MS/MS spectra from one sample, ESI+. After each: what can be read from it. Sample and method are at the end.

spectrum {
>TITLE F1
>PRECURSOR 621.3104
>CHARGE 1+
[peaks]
215.142:1 223.051:5 [C11H12O3P+] 241.061:1 241.194:1 243.176:1 271.205:3 [C19H27O+] 279.114:5 297.125:1
321.029:1 324.905:1 335.177:5 [C19H28O3P+] 377.090:1 397.061:2 [C17H19O7P2+] 427.011:2 433.154:2 [C19H31O7P2+] 453.123:7 [C21H27O7P2+]
509.185:26 [C25H35O7P2+] 565.247:18 [C29H43O7P2+ (loss of C4H8)] 603.031:1 619.335:1 621.308:100 [C33H51O7P2+ precursor]
}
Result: C33H51O7P2+; most likely C33H50O7P2 as [M+H]+. No structure assigned. Likely class: Benzene and substituted derivatives. Confidence 0.93. Observed at 4.9 min.
Candidates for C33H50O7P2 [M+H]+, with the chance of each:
  CC(C)(C)c1ccc(OP2OCC3(CO2)COP(=O)(Oc2ccc(C(C)(C)C)cc2C(C)(C)C)OC3)c(C(C)(C)C)c1, p=30%
  CC(C)(C)c1ccc(OP2(=O)OCC3(CO2)COP(=O)(c2ccc(C(C)(C)C)cc2C(C)(C)C)OC3)c(C(C)(C)C)c1 (in silico), p=4%
  none of these, p=66%

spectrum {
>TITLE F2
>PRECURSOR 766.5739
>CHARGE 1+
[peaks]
86.100:2 125.001:8 [C2H6O4P+] 166.063:4 [C5H13NO3P+] 183.967:3 184.075:75 478.329:4 [C24H49NO6P+] 496.347:3 502.326:3
520.336:2 575.509:2 624.504:3 625.515:20 [C34H74O7P+] 758.566:37 764.145:2 766.571:100 [C44H81NO7P+ precursor]
}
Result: Lipid: PC O-36:5 (C44H80NO7P, [M+H]+). Observed at 6.2 min.

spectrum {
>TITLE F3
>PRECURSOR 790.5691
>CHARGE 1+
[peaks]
184.075:100 184.096:3 478.321:44 [C28H47O4P+•] 527.326:6 649.513:24
}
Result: Level 3: PC O-38:7 | C46H80NO7P | [M+H]+. Observed at 6.2 min.

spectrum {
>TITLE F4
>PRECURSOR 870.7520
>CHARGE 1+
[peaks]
237.221:4 245.226:3 261.222:5 [C18H29O+] 263.237:9 [C18H31O+] 311.258:5 [C19H35O3+] 319.262:3 337.274:6 [C21H37O3+] 525.466:2
571.471:27 [C37H63O4+] 573.486:100 [C37H65O4+] 574.504:10 [C33H68NO6+] 575.499:28 597.485:7 [C39H65O4+] 597.604:2 599.501:86 [C39H67O4+] 601.515:9
835.716:11 [C55H95O5+ (loss of H2O + NH3)] 853.725:72 [C55H97O6+ (loss of NH3)] 867.989:6 870.752:64 [C55H100NO6+ precursor]
}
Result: triacylglycerol; TG 52:5; C55H96O6; [M+NH4]+. Observed at 10.0 min.

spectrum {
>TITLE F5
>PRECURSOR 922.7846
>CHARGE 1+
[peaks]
201.163:2 203.179:4 [C15H23+] 269.226:4 [C20H29+] 287.237:6 [C20H31O+] 295.241:1 313.252:5 [C22H33O+] 337.274:6 [C21H37O3+] 339.289:6 [C21H39O3+]
575.502:26 [C37H67O4+] 599.500:3 601.517:72 [C39H69O4+] 603.532:6 623.502:26 [C41H67O4+] 625.518:41 [C41H69O4+] 649.517:24 [C43H69O4+] 651.532:2
887.745:3 [C59H99O5+ (loss of H2O + NH3)] 905.757:34 [C59H101O6+ (loss of NH3)] 919.863:3 922.783:100 [C59H104NO6+ precursor]
}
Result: Lipid: TG 56:7 (C59H100O6, [M+NH4]+). Sum composition; the individual chains are not resolved. Observed at 10.2 min.

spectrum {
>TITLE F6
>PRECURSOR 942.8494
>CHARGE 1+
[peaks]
265.256:1 549.480:1 575.504:6 [C37H67O4+] 577.511:3 589.521:1 [C38H69O4+] 603.535:20 [C39H71O4+] 603.585:1 643.565:28 [C42H75O4+]
644.623:1 645.585:5 [C42H77O4+] 645.635:1 669.571:1 669.590:2 671.597:2 [C44H79O4+] 925.799:1 925.870:1
934.871:1 937.821:17 939.855:1 942.846:100 [C60H112NO6+ precursor]
}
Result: [M+NH4]+ of TG 57:4, C60H108O6 (rule-based lipid annotation). Sum composition; the individual chains are not resolved. Observed at 11.1 min.

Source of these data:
Species named by the depositors: Homo sapiens/Rattus norvegicus
Method: QTOF positive mode
Title: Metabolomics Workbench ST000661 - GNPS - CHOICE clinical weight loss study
